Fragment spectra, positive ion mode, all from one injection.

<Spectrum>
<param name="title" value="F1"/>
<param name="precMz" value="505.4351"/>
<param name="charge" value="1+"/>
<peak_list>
<pt mz="427.3874" intensity="100" annotation="C25H51N2O3+ (C6H6 lost)"/>
<pt mz="489.4074" intensity="68" annotation="C30H53N2O3+ (CH4 lost)"/>
<pt mz="428.3944" intensity="34"/>
<pt mz="471.4137" intensity="32"/>
<pt mz="191.1791" intensity="32"/>
<pt mz="141.0979" intensity="31"/>
<pt mz="457.3784" intensity="29" annotation="C29H49N2O2+ (C2H8O lost)"/>
<pt mz="205.2027" intensity="28"/>
<pt mz="215.1730" intensity="28" annotation="C11H23N2O2+"/>
<pt mz="426.3873" intensity="24"/>
<pt mz="470.3787" intensity="23"/>
<pt mz="489.3218" intensity="23"/>
<pt mz="471.3616" intensity="22"/>
<pt mz="455.3461" intensity="22"/>
</peak_list>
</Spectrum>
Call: The ion is C31H57N2O3+. Another ion of the same compound would help confirm this. Observed at 898 s.

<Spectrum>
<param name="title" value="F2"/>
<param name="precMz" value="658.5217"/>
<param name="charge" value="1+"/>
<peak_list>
<pt mz="313.2727" intensity="100" annotation="C19H37O3+"/>
<pt mz="467.3737" intensity="72" annotation="C28H51O5+"/>
<pt mz="241.1431" intensity="49" annotation="C13H21O4+"/>
<pt mz="479.3713" intensity="45"/>
<pt mz="183.1029" intensity="28" annotation="C10H15O3+"/>
<pt mz="468.3727" intensity="13" annotation="C27H50NO5+"/>
<pt mz="314.2788" intensity="11"/>
<pt mz="275.1958" intensity="10"/>
<pt mz="477.3930" intensity="10"/>
<pt mz="239.1610" intensity="10" annotation="C14H23O3+"/>
<pt mz="239.2382" intensity="9" annotation="C16H31O+"/>
<pt mz="121.1018" intensity="9"/>
<pt mz="147.1144" intensity="9"/>
<pt mz="349.2398" intensity="9"/>
</peak_list>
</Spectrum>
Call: Ion C37H72NO8+, likely [M+NH4]+ of C37H68O8; structure open. Observed at 901 s.

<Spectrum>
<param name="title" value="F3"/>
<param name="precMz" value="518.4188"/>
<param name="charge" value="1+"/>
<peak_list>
<pt mz="191.1787" intensity="100"/>
<pt mz="189.1637" intensity="85"/>
<pt mz="217.1941" intensity="78" annotation="C16H25+"/>
<pt mz="203.1800" intensity="71"/>
<pt mz="441.3679" intensity="53" annotation="C30H49O2+ (C2H7NO2 lost)"/>
<pt mz="249.1813" intensity="51"/>
<pt mz="467.3892" intensity="49"/>
<pt mz="175.1485" intensity="42" annotation="C13H19+"/>
<pt mz="161.1315" intensity="41"/>
<pt mz="483.3799" intensity="34" annotation="C32H51O3+ (H2O + NH3 lost)"/>
<pt mz="109.1008" intensity="32" annotation="C8H13+"/>
<pt mz="407.3645" intensity="32" annotation="C30H47+"/>
<pt mz="159.1183" intensity="27" annotation="C12H15+"/>
<pt mz="365.3237" intensity="23"/>
</peak_list>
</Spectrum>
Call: Ion C32H56NO4+, likely [M+NH4]+ of C32H52O4; structure open. Class: Prenol lipids. Observed at 912 s.

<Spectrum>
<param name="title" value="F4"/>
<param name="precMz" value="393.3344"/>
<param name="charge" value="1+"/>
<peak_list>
<pt mz="393.3362" intensity="100" annotation="C25H45O3+ (precursor)"/>
<pt mz="267.1932" intensity="49" annotation="C16H27O3+"/>
<pt mz="253.1796" intensity="47" annotation="C15H25O3+"/>
<pt mz="281.2082" intensity="42" annotation="C17H29O3+"/>
<pt mz="239.1637" intensity="35" annotation="C14H23O3+"/>
<pt mz="295.2248" intensity="32" annotation="C18H31O3+ (C7H14 lost)"/>
<pt mz="183.1011" intensity="30" annotation="C10H15O3+"/>
<pt mz="337.2750" intensity="29" annotation="C21H37O3+ (C4H8 lost)"/>
<pt mz="225.1472" intensity="26" annotation="C13H21O3+"/>
<pt mz="323.2575" intensity="25" annotation="C20H35O3+ (C5H10 lost)"/>
<pt mz="211.1319" intensity="25" annotation="C12H19O3+"/>
<pt mz="197.1170" intensity="22" annotation="C11H17O3+"/>
<pt mz="309.2418" intensity="20" annotation="C19H33O3+ (C6H12 lost)"/>
<pt mz="127.0403" intensity="8" annotation="C6H7O3+"/>
</peak_list>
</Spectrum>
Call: The ion is C25H45O3+. Observed at 922 s.

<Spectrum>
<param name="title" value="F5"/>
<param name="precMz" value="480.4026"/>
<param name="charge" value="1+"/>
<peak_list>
<pt mz="445.3667" intensity="100" annotation="C29H49O3+ (H2O + NH3 lost)"/>
<pt mz="446.3689" intensity="16"/>
<pt mz="403.3543" intensity="8" annotation="C27H47O2+ (C2H7NO2 lost)"/>
<pt mz="427.3572" intensity="7" annotation="C29H47O2+ (2 H2O + NH3 lost)"/>
<pt mz="417.3735" intensity="6" annotation="C28H49O2+ (CH5NO2 lost)"/>
<pt mz="137.0596" intensity="5" annotation="C8H9O2+"/>
<pt mz="385.3443" intensity="4"/>
<pt mz="305.2088" intensity="4"/>
<pt mz="319.2227" intensity="3"/>
<pt mz="177.0904" intensity="3"/>
<pt mz="404.3546" intensity="3"/>
<pt mz="399.3636" intensity="3"/>
<pt mz="333.2409" intensity="2"/>
<pt mz="361.2717" intensity="2"/>
</peak_list>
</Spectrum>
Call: Ion C29H54NO4+, likely [M+NH4]+ of C29H50O4; structure open. Observed at 926 s.

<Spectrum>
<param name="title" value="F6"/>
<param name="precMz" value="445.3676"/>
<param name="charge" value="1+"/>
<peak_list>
<pt mz="445.3667" intensity="100" annotation="C29H49O3+ (precursor)"/>
<pt mz="427.3574" intensity="37" annotation="C29H47O2+ (H2O lost)"/>
<pt mz="403.3559" intensity="34" annotation="C27H47O2+ (C2H2O lost)"/>
<pt mz="385.3460" intensity="27" annotation="C27H45O+ (C2H4O2 lost)"/>
<pt mz="137.0592" intensity="27" annotation="C8H9O2+"/>
<pt mz="417.3726" intensity="25" annotation="C28H49O2+ (CO lost)"/>
<pt mz="399.3608" intensity="14" annotation="C28H47O+ (CH2O2 lost)"/>
<pt mz="207.1375" intensity="13" annotation="C13H19O2+"/>
<pt mz="428.3605" intensity="13"/>
<pt mz="177.0907" intensity="11" annotation="C11H13O2+"/>
<pt mz="263.2017" intensity="10" annotation="C17H27O2+"/>
<pt mz="193.1224" intensity="9" annotation="C12H17O2+"/>
<pt mz="221.1520" intensity="9" annotation="C14H21O2+"/>
<pt mz="404.3607" intensity="8"/>
</peak_list>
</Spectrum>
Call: The ion is C29H49O3+. Class: Prenol lipids. Observed at 927 s.

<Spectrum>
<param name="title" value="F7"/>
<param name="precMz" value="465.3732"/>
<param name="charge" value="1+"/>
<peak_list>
<pt mz="405.3499" intensity="100" annotation="C30H45+ (C2H4O2 lost)"/>
<pt mz="465.3725" intensity="92" annotation="C32H49O2+ (precursor)"/>
<pt mz="235.1684" intensity="47" annotation="C15H23O2+"/>
<pt mz="449.3600" intensity="45"/>
<pt mz="161.1305" intensity="29"/>
<pt mz="431.3484" intensity="28"/>
<pt mz="201.1628" intensity="25" annotation="C15H21+"/>
<pt mz="406.3564" intensity="25"/>
<pt mz="221.1537" intensity="15" annotation="C14H21O2+"/>
<pt mz="175.1469" intensity="13" annotation="C13H19+"/>
<pt mz="213.1648" intensity="13" annotation="C16H21+"/>
<pt mz="219.1764" intensity="12" annotation="C15H23O+"/>
<pt mz="205.1944" intensity="12" annotation="C15H25+"/>
<pt mz="199.1454" intensity="11" annotation="C15H19+"/>
</peak_list>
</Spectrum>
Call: The ion is C32H49O2+. Observed at 935 s.

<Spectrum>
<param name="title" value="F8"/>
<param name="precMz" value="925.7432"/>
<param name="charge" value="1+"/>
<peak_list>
<pt mz="445.3668" intensity="100" annotation="C29H49O3+"/>
<pt mz="485.3585" intensity="26" annotation="C31H49O4+"/>
<pt mz="463.3591" intensity="17"/>
<pt mz="446.3700" intensity="17"/>
<pt mz="139.0752" intensity="17" annotation="C8H11O2+"/>
<pt mz="307.2981" intensity="16" annotation="C21H39O+"/>
<pt mz="289.2879" intensity="12" annotation="C21H37+"/>
<pt mz="193.0865" intensity="10" annotation="C11H13O3+"/>
<pt mz="427.3581" intensity="6" annotation="C29H47O2+"/>
<pt mz="486.3620" intensity="6"/>
<pt mz="464.3579" intensity="4"/>
<pt mz="163.1472" intensity="3"/>
<pt mz="149.1317" intensity="3"/>
<pt mz="221.1160" intensity="3"/>
</peak_list>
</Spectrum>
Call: The ion is C58H101O8+. Observed at 937 s.

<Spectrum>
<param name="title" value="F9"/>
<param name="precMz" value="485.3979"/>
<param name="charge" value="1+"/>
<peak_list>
<pt mz="485.3987" intensity="100" annotation="C32H53O3+ (precursor)"/>
<pt mz="407.3665" intensity="24" annotation="C30H47+ (C2H6O3 lost)"/>
<pt mz="189.1635" intensity="18"/>
<pt mz="467.3867" intensity="16" annotation="C32H51O2+ (H2O lost)"/>
<pt mz="221.1895" intensity="15" annotation="C15H25O+"/>
<pt mz="191.1798" intensity="15"/>
<pt mz="217.1938" intensity="11" annotation="C16H25+"/>
<pt mz="245.2275" intensity="8" annotation="C18H29+"/>
<pt mz="249.1830" intensity="7" annotation="C16H25O2+"/>
<pt mz="203.1784" intensity="7"/>
<pt mz="231.2100" intensity="5" annotation="C17H27+"/>
<pt mz="205.1944" intensity="5" annotation="C15H25+"/>
<pt mz="408.3664" intensity="5"/>
<pt mz="219.2089" intensity="3" annotation="C16H27+"/>
</peak_list>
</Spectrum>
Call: The ion is C32H53O3+. Class: Prenol lipids. Observed at 944 s.

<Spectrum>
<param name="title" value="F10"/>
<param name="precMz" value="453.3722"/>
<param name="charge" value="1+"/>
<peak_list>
<pt mz="421.3463" intensity="100" annotation="C30H45O+ (CH4O lost)"/>
<pt mz="453.3705" intensity="91" annotation="C31H49O2+ (precursor)"/>
<pt mz="201.1645" intensity="49" annotation="C15H21+"/>
<pt mz="233.1886" intensity="40" annotation="C16H25O+"/>
<pt mz="205.1586" intensity="21" annotation="C14H21O+"/>
<pt mz="203.1827" intensity="20"/>
<pt mz="215.1797" intensity="16" annotation="C16H23+"/>
<pt mz="422.3511" intensity="14"/>
<pt mz="202.1646" intensity="9"/>
<pt mz="157.1212" intensity="8" annotation="C9H17O2+"/>
<pt mz="163.1110" intensity="7" annotation="C11H15O+"/>
<pt mz="109.1021" intensity="5" annotation="C8H13+"/>
<pt mz="219.2078" intensity="5" annotation="C16H27+"/>
<pt mz="219.1731" intensity="4" annotation="C15H23O+"/>
</peak_list>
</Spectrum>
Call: The ion is C31H49O2+. Observed at 944 s.

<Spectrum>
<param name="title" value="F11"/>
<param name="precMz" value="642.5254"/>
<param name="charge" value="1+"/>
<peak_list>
<pt mz="313.2706" intensity="100" annotation="C19H37O3+"/>
<pt mz="467.3702" intensity="72" annotation="C28H51O5+"/>
<pt mz="351.2525" intensity="49" annotation="C21H35O4+"/>
<pt mz="589.4756" intensity="22" annotation="C37H65O5+ (2 H2O + NH3 lost)"/>
<pt mz="259.2068" intensity="15" annotation="C18H27O+"/>
<pt mz="167.1048" intensity="15" annotation="C10H15O2+"/>
<pt mz="277.2113" intensity="14"/>
<pt mz="149.0960" intensity="14" annotation="C10H13O+"/>
<pt mz="95.0879" intensity="14"/>
<pt mz="227.1279" intensity="13" annotation="C12H19O4+"/>
<pt mz="477.3953" intensity="12"/>
<pt mz="163.1124" intensity="11" annotation="C11H15O+"/>
<pt mz="109.1021" intensity="11" annotation="C8H13+"/>
<pt mz="241.1944" intensity="11" annotation="C18H25+"/>
</peak_list>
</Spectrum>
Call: Ion C37H72NO7+, likely [M+NH4]+ of C37H68O7; structure open. Observed at 950 s.

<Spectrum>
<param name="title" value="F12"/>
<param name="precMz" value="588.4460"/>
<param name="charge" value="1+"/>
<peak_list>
<pt mz="391.3557" intensity="100" annotation="C26H47O2+"/>
<pt mz="331.3342" intensity="83" annotation="C24H43+"/>
<pt mz="511.3989" intensity="49" annotation="C30H55O6+ (C2H7NO2 lost)"/>
<pt mz="373.3454" intensity="43"/>
<pt mz="451.3770" intensity="33" annotation="C28H51O4+"/>
<pt mz="121.0999" intensity="24"/>
<pt mz="392.3598" intensity="20"/>
<pt mz="355.3348" intensity="20"/>
<pt mz="345.3497" intensity="14" annotation="C25H45+"/>
<pt mz="139.0748" intensity="13" annotation="C8H11O2+"/>
<pt mz="332.3370" intensity="11"/>
<pt mz="135.1161" intensity="11"/>
<pt mz="167.1058" intensity="10" annotation="C10H15O2+"/>
<pt mz="153.0890" intensity="10" annotation="C9H13O2+"/>
</peak_list>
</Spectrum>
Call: Ion C32H62NO8+, likely [M+NH4]+ of C32H58O8; structure open. Observed at 952 s.

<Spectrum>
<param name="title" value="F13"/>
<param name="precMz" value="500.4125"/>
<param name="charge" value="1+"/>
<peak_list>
<pt mz="423.3632" intensity="100" annotation="C30H47O+ (C2H7NO2 lost)"/>
<pt mz="424.3658" intensity="19"/>
<pt mz="405.3504" intensity="11" annotation="C30H45+ (C2H9NO3 lost)"/>
<pt mz="137.1325" intensity="9" annotation="C10H17+"/>
<pt mz="151.1484" intensity="6" annotation="C11H19+"/>
<pt mz="191.1788" intensity="5"/>
<pt mz="483.3801" intensity="5" annotation="C32H51O3+ (NH3 lost)"/>
<pt mz="205.1953" intensity="5" annotation="C15H25+"/>
<pt mz="193.1943" intensity="4" annotation="C14H25+"/>
<pt mz="255.2107" intensity="4" annotation="C19H27+"/>
<pt mz="441.3650" intensity="4"/>
<pt mz="273.2241" intensity="3"/>
<pt mz="95.0852" intensity="3"/>
<pt mz="217.1946" intensity="3"/>
</peak_list>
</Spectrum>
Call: Ion C32H54NO3+, likely [M+NH4]+ of C32H50O3; structure open. Observed at 955 s.

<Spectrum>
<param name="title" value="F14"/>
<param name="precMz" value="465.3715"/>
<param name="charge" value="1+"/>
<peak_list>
<pt mz="465.3732" intensity="100" annotation="C32H49O2+ (precursor)"/>
<pt mz="405.3502" intensity="16" annotation="C30H45+ (C2H4O2 lost)"/>
<pt mz="177.1646" intensity="13"/>
<pt mz="191.1794" intensity="12"/>
<pt mz="215.1790" intensity="11" annotation="C16H23+"/>
<pt mz="189.1628" intensity="8"/>
<pt mz="161.1337" intensity="6"/>
<pt mz="432.3586" intensity="5"/>
<pt mz="203.1762" intensity="5"/>
<pt mz="243.2119" intensity="5" annotation="C18H27+"/>
<pt mz="369.2725" intensity="5"/>
<pt mz="135.1174" intensity="5"/>
<pt mz="163.1488" intensity="5"/>
<pt mz="95.0853" intensity="4" annotation="C7H11+"/>
</peak_list>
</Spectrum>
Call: The ion is C32H49O2+. Observed at 960 s.

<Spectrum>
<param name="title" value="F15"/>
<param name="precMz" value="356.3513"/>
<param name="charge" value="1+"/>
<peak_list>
<pt mz="321.3151" intensity="100" annotation="C22H41O+ (H2O + NH3 lost)"/>
<pt mz="339.3246" intensity="60" annotation="C22H43O2+ (NH3 lost)"/>
<pt mz="167.1472" intensity="42"/>
<pt mz="303.3026" intensity="37" annotation="C22H39+ (2 H2O + NH3 lost)"/>
<pt mz="135.1147" intensity="35"/>
<pt mz="163.1483" intensity="32"/>
<pt mz="85.1010" intensity="32" annotation="C6H13+"/>
<pt mz="149.1387" intensity="31"/>
<pt mz="111.1184" intensity="26" annotation="C8H15+"/>
<pt mz="338.3445" intensity="26" annotation="C22H44NO+ (H2O lost)"/>
<pt mz="241.2135" intensity="26" annotation="C15H29O2+"/>
<pt mz="213.1815" intensity="24"/>
<pt mz="322.3221" intensity="23"/>
<pt mz="83.0865" intensity="23" annotation="C6H11+"/>
</peak_list>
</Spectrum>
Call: The ion is C22H46NO2+. Observed at 963 s.

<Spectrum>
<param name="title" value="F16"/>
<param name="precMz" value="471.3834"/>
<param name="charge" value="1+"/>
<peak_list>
<pt mz="471.3837" intensity="100" annotation="C31H51O3+ (precursor)"/>
<pt mz="205.1945" intensity="24" annotation="C15H25+"/>
<pt mz="439.3585" intensity="8" annotation="C30H47O2+ (CH4O lost)"/>
<pt mz="95.0857" intensity="8" annotation="C7H11+"/>
<pt mz="235.1657" intensity="7"/>
<pt mz="109.1000" intensity="7" annotation="C8H13+"/>
<pt mz="149.1334" intensity="4"/>
<pt mz="217.1931" intensity="4" annotation="C16H25+"/>
<pt mz="129.0572" intensity="4"/>
<pt mz="163.1463" intensity="4"/>
<pt mz="195.1337" intensity="4"/>
<pt mz="206.1980" intensity="4"/>
<pt mz="454.3714" intensity="3"/>
<pt mz="233.1563" intensity="3"/>
</peak_list>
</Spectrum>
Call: The ion is C31H51O3+. Observed at 967 s.

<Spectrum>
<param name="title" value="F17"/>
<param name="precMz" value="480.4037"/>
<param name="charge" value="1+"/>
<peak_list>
<pt mz="463.3777" intensity="100" annotation="C29H51O4+ (NH3 lost)"/>
<pt mz="445.3688" intensity="41" annotation="C29H49O3+ (H2O + NH3 lost)"/>
<pt mz="167.0692" intensity="22" annotation="C9H11O3+"/>
<pt mz="464.3809" intensity="18"/>
<pt mz="403.3545" intensity="15" annotation="C27H47O2+ (C2H7NO2 lost)"/>
<pt mz="177.0895" intensity="13" annotation="C11H13O2+"/>
<pt mz="337.3466" intensity="12" annotation="C23H45O+"/>
<pt mz="421.3472" intensity="11"/>
<pt mz="427.3560" intensity="7" annotation="C29H47O2+ (2 H2O + NH3 lost)"/>
<pt mz="446.3719" intensity="7"/>
<pt mz="127.0393" intensity="6" annotation="C6H7O3+"/>
<pt mz="111.1155" intensity="5" annotation="C8H15+"/>
<pt mz="125.1342" intensity="5"/>
<pt mz="125.0590" intensity="5" annotation="C7H9O2+"/>
</peak_list>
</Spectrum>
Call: Ion C29H54NO4+, likely [M+NH4]+ of C29H50O4; structure open. Observed at 968 s.
Structure candidates for C29H50O4 [M+NH4]+, most likely first: Alpha-Tocospiro A, CC(=O)C1(O)C(C)=C(C)C(=O)C12CCC(C)(CCCC(C)CCCC(C)CCCC(C)C)O2 37%; CC(=O)C12OC(C)(CCCC(C)CCCC(C)CCCC(C)C)CCC1(O)C(=O)C(C)=C2C 15%; something else 48%

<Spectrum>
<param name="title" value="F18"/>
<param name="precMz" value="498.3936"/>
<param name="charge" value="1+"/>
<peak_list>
<pt mz="421.3459" intensity="100"/>
<pt mz="481.3663" intensity="92" annotation="C30H50NaO3+ (NH3 lost)"/>
<pt mz="482.3712" intensity="22"/>
<pt mz="422.3483" intensity="22"/>
<pt mz="403.3338" intensity="12"/>
<pt mz="498.3978" intensity="8"/>
<pt mz="217.1586" intensity="8" annotation="C15H21O+"/>
<pt mz="463.3595" intensity="5"/>
<pt mz="393.3480" intensity="4"/>
<pt mz="191.1751" intensity="4"/>
<pt mz="229.1968" intensity="4" annotation="C17H25+"/>
<pt mz="404.3410" intensity="3"/>
<pt mz="439.3563" intensity="3"/>
<pt mz="231.1770" intensity="2"/>
</peak_list>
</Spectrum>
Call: The ion is C30H53NNaO3+. Another ion of the same compound would help confirm this. Observed at 968 s.

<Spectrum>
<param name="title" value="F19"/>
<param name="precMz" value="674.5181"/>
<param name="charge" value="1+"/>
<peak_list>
<pt mz="313.2723" intensity="100" annotation="C19H37O3+"/>
<pt mz="467.3707" intensity="66" annotation="C28H51O5+"/>
<pt mz="401.2509" intensity="22" annotation="C21H37O7+"/>
<pt mz="267.1577" intensity="20" annotation="C15H23O4+"/>
<pt mz="229.1434" intensity="18" annotation="C12H21O4+"/>
<pt mz="468.3698" intensity="15" annotation="C27H50NO5+"/>
<pt mz="139.1099" intensity="13" annotation="C9H15O+"/>
<pt mz="314.2757" intensity="12"/>
<pt mz="109.1006" intensity="12" annotation="C8H13+"/>
<pt mz="674.5172" intensity="12" annotation="C37H72NO9+ (precursor)"/>
<pt mz="155.1043" intensity="8"/>
<pt mz="227.1259" intensity="8" annotation="C12H19O4+"/>
<pt mz="239.2381" intensity="8" annotation="C16H31O+"/>
<pt mz="135.0804" intensity="8" annotation="C9H11O+"/>
</peak_list>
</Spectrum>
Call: Ion C37H72NO9+, likely [M+NH4]+ of C37H68O9; structure open. Class: Glycerolipids. Observed at 977 s.

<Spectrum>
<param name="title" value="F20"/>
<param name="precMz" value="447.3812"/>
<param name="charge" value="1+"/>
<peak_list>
<pt mz="429.3702" intensity="100" annotation="C29H49O2+ (H2O lost)"/>
<pt mz="165.0901" intensity="52" annotation="C10H13O2+"/>
<pt mz="430.3779" intensity="42"/>
<pt mz="149.0250" intensity="41"/>
<pt mz="411.3599" intensity="37" annotation="C29H47O+ (2 H2O lost)"/>
<pt mz="85.1004" intensity="27" annotation="C6H13+"/>
<pt mz="141.1624" intensity="21" annotation="C10H21+"/>
<pt mz="167.0316" intensity="18"/>
<pt mz="307.1953" intensity="16"/>
<pt mz="394.3541" intensity="15"/>
<pt mz="393.3447" intensity="12"/>
<pt mz="412.3620" intensity="9"/>
<pt mz="111.1166" intensity="7" annotation="C8H15+"/>
<pt mz="163.1116" intensity="7" annotation="C11H15O+"/>
</peak_list>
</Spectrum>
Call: Ion C29H51O3+, likely [M+H]+ of C29H50O3; structure open. Observed at 990 s.
Structure candidates for C29H50O3 [M+H]+, most likely first: Tocopherylquinone, CC1=C(C)C(=O)C(CCC(C)(O)CCCC(C)CCCC(C)CCCC(C)C)=C(C)C1=O 35%; Cc1c(O)c(C)c2c(c1CO)OC(C)(CCCC(C)CCCC(C)CCCC(C)C)CC2 18%; CCC(CCC(C)C1CCC2C3CC(=O)C4(O)CC(O)CCC4(C)C3CCC12C)C(C)C 6%; something else 41%

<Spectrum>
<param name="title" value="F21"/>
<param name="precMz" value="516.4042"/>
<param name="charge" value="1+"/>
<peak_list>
<pt mz="439.3576" intensity="100" annotation="C30H47O2+ (C2H7NO2 lost)"/>
<pt mz="325.2896" intensity="23" annotation="C24H37+"/>
<pt mz="440.3604" intensity="16"/>
<pt mz="191.1808" intensity="14"/>
<pt mz="135.1163" intensity="11"/>
<pt mz="109.1023" intensity="11" annotation="C8H13+"/>
<pt mz="149.1359" intensity="11"/>
<pt mz="203.1791" intensity="10"/>
<pt mz="133.1004" intensity="8" annotation="C10H13+"/>
<pt mz="121.1005" intensity="8"/>
<pt mz="161.1318" intensity="7"/>
<pt mz="99.0433" intensity="7" annotation="C5H7O2+"/>
<pt mz="123.0800" intensity="7" annotation="C8H11O+"/>
<pt mz="173.1323" intensity="7" annotation="C13H17+"/>
</peak_list>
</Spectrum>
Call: Ion C32H54NO4+, likely [M+NH4]+ of C32H50O4; structure open. Class: Prenol lipids. Observed at 1000 s.

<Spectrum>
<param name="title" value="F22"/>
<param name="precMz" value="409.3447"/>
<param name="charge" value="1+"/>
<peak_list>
<pt mz="409.3461" intensity="100" annotation="C29H45O+ (precursor)"/>
<pt mz="187.1487" intensity="44" annotation="C14H19+"/>
<pt mz="203.1432" intensity="32" annotation="C14H19O+"/>
<pt mz="391.3349" intensity="27" annotation="C29H43+ (H2O lost)"/>
<pt mz="185.1315" intensity="17" annotation="C14H17+"/>
<pt mz="109.1010" intensity="17" annotation="C8H13+"/>
<pt mz="95.0853" intensity="15" annotation="C7H11+"/>
<pt mz="323.2710" intensity="15" annotation="C24H35+ (C5H10O lost)"/>
<pt mz="205.1573" intensity="15" annotation="C14H21O+"/>
<pt mz="205.1960" intensity="14" annotation="C15H25+"/>
<pt mz="219.2073" intensity="10"/>
<pt mz="123.1157" intensity="9"/>
<pt mz="135.1156" intensity="9"/>
<pt mz="137.1306" intensity="9" annotation="C10H17+"/>
</peak_list>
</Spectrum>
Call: The ion is C29H45O+. Observed at 1000 s.

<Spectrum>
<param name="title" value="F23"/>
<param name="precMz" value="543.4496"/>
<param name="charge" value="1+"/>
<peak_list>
<pt mz="425.3764" intensity="100"/>
<pt mz="467.3856" intensity="14" annotation="C32H51O2+ (C2H8N2O lost)"/>
<pt mz="367.3287" intensity="11" annotation="C22H43N2O2+"/>
<pt mz="502.4058" intensity="8"/>
<pt mz="426.3806" intensity="8"/>
<pt mz="483.3861" intensity="7" annotation="C32H51O3+ (C2H8N2 lost)"/>
<pt mz="407.3687" intensity="7" annotation="C30H47+"/>
<pt mz="527.4186" intensity="6" annotation="C33H55N2O3+ (CH4 lost)"/>
<pt mz="191.1920" intensity="6"/>
<pt mz="409.3861" intensity="6" annotation="C30H49+"/>
<pt mz="219.2156" intensity="5"/>
<pt mz="229.1912" intensity="5" annotation="C12H25N2O2+"/>
<pt mz="509.3863" intensity="5"/>
<pt mz="423.3618" intensity="5"/>
</peak_list>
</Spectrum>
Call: The ion is C34H59N2O3+. Another ion of the same compound would help confirm this. Observed at 1002 s.

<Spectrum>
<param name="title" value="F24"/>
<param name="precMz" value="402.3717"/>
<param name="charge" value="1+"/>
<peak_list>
<pt mz="385.3464" intensity="100" annotation="C27H45O+ (NH3 lost)"/>
<pt mz="367.3350" intensity="71" annotation="C27H43+ (H2O + NH3 lost)"/>
<pt mz="177.1619" intensity="22"/>
<pt mz="386.3501" intensity="18"/>
<pt mz="368.3370" intensity="17"/>
<pt mz="189.1638" intensity="17"/>
<pt mz="203.1803" intensity="13"/>
<pt mz="163.1465" intensity="12"/>
<pt mz="217.1936" intensity="8" annotation="C16H25+"/>
<pt mz="257.2236" intensity="6" annotation="C19H29+"/>
<pt mz="191.1759" intensity="6"/>
<pt mz="127.1110" intensity="6" annotation="C8H15O+"/>
<pt mz="149.1311" intensity="5"/>
<pt mz="195.1745" intensity="5" annotation="C13H23O+"/>
</peak_list>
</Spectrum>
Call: The ion is C27H48NO+. Class: Steroids and steroid derivatives. Observed at 1009 s.

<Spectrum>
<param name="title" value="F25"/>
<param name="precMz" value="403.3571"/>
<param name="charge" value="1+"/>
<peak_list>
<pt mz="403.3572" intensity="100" annotation="C27H47O2+ (precursor)"/>
<pt mz="385.3456" intensity="11" annotation="C27H45O+ (H2O lost)"/>
<pt mz="367.3329" intensity="7" annotation="C27H43+ (2 H2O lost)"/>
<pt mz="386.3458" intensity="5"/>
<pt mz="217.1943" intensity="5" annotation="C16H25+"/>
<pt mz="368.3405" intensity="4"/>
<pt mz="163.1449" intensity="3"/>
<pt mz="149.1321" intensity="3"/>
<pt mz="203.1810" intensity="3"/>
<pt mz="177.1615" intensity="2"/>
<pt mz="95.0902" intensity="2"/>
<pt mz="179.1045" intensity="2" annotation="C11H15O2+"/>
<pt mz="193.1217" intensity="2" annotation="C12H17O2+"/>
<pt mz="109.1014" intensity="2" annotation="C8H13+"/>
</peak_list>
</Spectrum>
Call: The ion is C27H47O2+. Class: Steroids and steroid derivatives. Observed at 1012 s.
Structure candidates for C27H46O2 [M+H]+, most likely first: 25-Hydroxycholesterol, CC(CCCC(C)(C)O)C1CCC2C3CC=C4CC(O)CCC4(C)C3CCC12C 9%; 25-hydroxy 3-oxocholestane, CC(CCCC(C)(C)O)C1CCC2C3CCC4CC(=O)CCC4(C)C3CCC12C 3%; something else 88%

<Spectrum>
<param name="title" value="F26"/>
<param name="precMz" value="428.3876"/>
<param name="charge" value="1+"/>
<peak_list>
<pt mz="411.3598" intensity="100" annotation="C29H47O+ (NH3 lost)"/>
<pt mz="393.3501" intensity="77" annotation="C29H45+ (H2O + NH3 lost)"/>
<pt mz="177.1642" intensity="42"/>
<pt mz="189.1621" intensity="25"/>
<pt mz="412.3676" intensity="21"/>
<pt mz="394.3531" intensity="19"/>
<pt mz="165.0904" intensity="19"/>
<pt mz="217.1945" intensity="12" annotation="C16H25+"/>
<pt mz="195.1706" intensity="11"/>
<pt mz="135.1174" intensity="11"/>
<pt mz="203.1797" intensity="11"/>
<pt mz="163.1487" intensity="10"/>
<pt mz="123.1177" intensity="10"/>
<pt mz="269.2276" intensity="9" annotation="C20H29+"/>
</peak_list>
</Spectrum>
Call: The ion is C29H50NO+. Observed at 1013 s.

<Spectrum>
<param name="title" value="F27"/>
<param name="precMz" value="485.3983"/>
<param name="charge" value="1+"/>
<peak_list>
<pt mz="485.3969" intensity="100" annotation="C32H53O3+ (precursor)"/>
<pt mz="407.3645" intensity="27" annotation="C30H47+ (C2H6O3 lost)"/>
<pt mz="191.1794" intensity="24"/>
<pt mz="467.3879" intensity="23" annotation="C32H51O2+ (H2O lost)"/>
<pt mz="217.1955" intensity="20" annotation="C16H25+"/>
<pt mz="189.1612" intensity="17"/>
<pt mz="221.1885" intensity="16" annotation="C15H25O+"/>
<pt mz="425.3792" intensity="15" annotation="C30H49O+ (C2H4O2 lost)"/>
<pt mz="249.1858" intensity="12" annotation="C16H25O2+"/>
<pt mz="424.3616" intensity="11"/>
<pt mz="163.1494" intensity="11"/>
<pt mz="468.3904" intensity="9"/>
<pt mz="203.1786" intensity="8"/>
<pt mz="245.2265" intensity="8" annotation="C18H29+"/>
</peak_list>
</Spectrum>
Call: Ion C32H53O3+, likely [M+H]+ of C32H52O3; structure open. Class: Prenol lipids. Observed at 1023 s.

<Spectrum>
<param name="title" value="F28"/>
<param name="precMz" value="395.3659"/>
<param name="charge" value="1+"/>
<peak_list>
<pt mz="395.3644" intensity="100" annotation="C29H47+ (precursor)"/>
<pt mz="177.1637" intensity="42"/>
<pt mz="205.1964" intensity="36" annotation="C15H25+"/>
<pt mz="203.1779" intensity="27"/>
<pt mz="191.1757" intensity="26"/>
<pt mz="219.2127" intensity="24" annotation="C16H27+"/>
<pt mz="109.0997" intensity="24" annotation="C8H13+"/>
<pt mz="149.1312" intensity="20"/>
<pt mz="163.1469" intensity="17"/>
<pt mz="95.0858" intensity="16" annotation="C7H11+"/>
<pt mz="231.2090" intensity="14" annotation="C17H27+"/>
<pt mz="135.1175" intensity="13"/>
<pt mz="189.1586" intensity="12"/>
<pt mz="123.1195" intensity="10"/>
</peak_list>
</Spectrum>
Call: The ion is C29H47+. Observed at 1024 s.

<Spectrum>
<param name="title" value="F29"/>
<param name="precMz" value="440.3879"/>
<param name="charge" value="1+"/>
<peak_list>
<pt mz="423.3617" intensity="100" annotation="C30H47O+ (NH3 lost)"/>
<pt mz="405.3514" intensity="32" annotation="C30H45+ (H2O + NH3 lost)"/>
<pt mz="424.3644" intensity="26"/>
<pt mz="406.3526" intensity="8"/>
<pt mz="229.1942" intensity="7" annotation="C17H25+"/>
<pt mz="177.1634" intensity="7"/>
<pt mz="191.1781" intensity="5"/>
<pt mz="257.2255" intensity="3"/>
<pt mz="149.1331" intensity="3"/>
<pt mz="255.2100" intensity="3"/>
<pt mz="243.2094" intensity="2"/>
<pt mz="109.1004" intensity="2"/>
<pt mz="95.0852" intensity="2"/>
<pt mz="297.2570" intensity="2"/>
</peak_list>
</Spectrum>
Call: The ion is C30H50NO+. Observed at 1027 s.

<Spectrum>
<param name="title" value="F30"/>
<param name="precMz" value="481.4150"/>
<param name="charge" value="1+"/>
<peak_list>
<pt mz="423.3610" intensity="100" annotation="C30H47O+ (C2H6N2 lost)"/>
<pt mz="405.3492" intensity="23" annotation="C30H45+ (C2H8N2O lost)"/>
<pt mz="424.3665" intensity="21"/>
<pt mz="440.3862" intensity="11" annotation="C30H50NO+ (C2H3N lost)"/>
<pt mz="463.3682" intensity="10"/>
<pt mz="464.3857" intensity="6" annotation="C32H50NO+ (NH3 lost)"/>
<pt mz="421.3437" intensity="4"/>
<pt mz="465.4307" intensity="4"/>
<pt mz="119.0897" intensity="3"/>
<pt mz="445.3611" intensity="3"/>
<pt mz="229.1946" intensity="3"/>
<pt mz="95.0837" intensity="3"/>
<pt mz="446.3692" intensity="2"/>
<pt mz="177.0864" intensity="2"/>
</peak_list>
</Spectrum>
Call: The ion is C32H53N2O+. Another ion of the same compound would help confirm this. Observed at 1029 s.

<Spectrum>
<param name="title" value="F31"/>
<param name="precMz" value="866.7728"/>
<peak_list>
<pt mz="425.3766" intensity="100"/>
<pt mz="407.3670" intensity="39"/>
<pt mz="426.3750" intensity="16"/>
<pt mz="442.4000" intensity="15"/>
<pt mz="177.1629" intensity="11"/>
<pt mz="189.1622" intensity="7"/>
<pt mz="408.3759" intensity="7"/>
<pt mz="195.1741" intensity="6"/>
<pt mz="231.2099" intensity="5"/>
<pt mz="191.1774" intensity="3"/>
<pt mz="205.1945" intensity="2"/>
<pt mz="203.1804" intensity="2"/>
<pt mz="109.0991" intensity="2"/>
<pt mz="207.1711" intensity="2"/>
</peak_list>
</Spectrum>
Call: Unknown. Observed at 1041 s.

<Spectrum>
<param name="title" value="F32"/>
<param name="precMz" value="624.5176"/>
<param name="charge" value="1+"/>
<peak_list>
<pt mz="277.2128" intensity="100" annotation="C18H29O2+"/>
<pt mz="589.4808" intensity="87" annotation="C37H65O5+ (H2O + NH3 lost)"/>
<pt mz="313.2721" intensity="63" annotation="C19H37O3+"/>
<pt mz="351.2488" intensity="55" annotation="C21H35O4+"/>
<pt mz="590.4830" intensity="23"/>
<pt mz="151.1092" intensity="14"/>
<pt mz="278.2162" intensity="12"/>
<pt mz="314.2812" intensity="6"/>
<pt mz="295.2231" intensity="6" annotation="C18H31O3+"/>
<pt mz="107.0862" intensity="6" annotation="C8H11+"/>
<pt mz="81.0702" intensity="6" annotation="C6H9+"/>
<pt mz="352.2518" intensity="6"/>
<pt mz="423.3573" intensity="5"/>
<pt mz="161.1294" intensity="5"/>
</peak_list>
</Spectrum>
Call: Ion C37H70NO6+, likely [M+NH4]+ of C37H66O6; structure open. Class: Glycerolipids. Observed at 1050 s.

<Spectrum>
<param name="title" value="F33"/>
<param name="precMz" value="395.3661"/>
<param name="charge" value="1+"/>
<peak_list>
<pt mz="395.3665" intensity="100" annotation="C29H47+ (precursor)"/>
<pt mz="177.1633" intensity="30"/>
<pt mz="205.1934" intensity="24" annotation="C15H25+"/>
<pt mz="191.1774" intensity="21"/>
<pt mz="109.1004" intensity="13" annotation="C8H13+"/>
<pt mz="285.2509" intensity="13"/>
<pt mz="189.1643" intensity="12"/>
<pt mz="147.1195" intensity="10"/>
<pt mz="95.0855" intensity="10" annotation="C7H11+"/>
<pt mz="203.1772" intensity="10"/>
<pt mz="231.2089" intensity="10" annotation="C17H27+"/>
<pt mz="149.1345" intensity="9"/>
<pt mz="175.1470" intensity="9" annotation="C13H19+"/>
<pt mz="135.1181" intensity="8"/>
</peak_list>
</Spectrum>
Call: The ion is C29H47+. Observed at 1056 s.

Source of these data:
Sample origin: Euphorbia fiherenensis
MS platform: Maxis II q-TOF
Preparation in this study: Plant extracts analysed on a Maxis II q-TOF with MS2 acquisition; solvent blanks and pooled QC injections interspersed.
Study: Various plant parts
Repository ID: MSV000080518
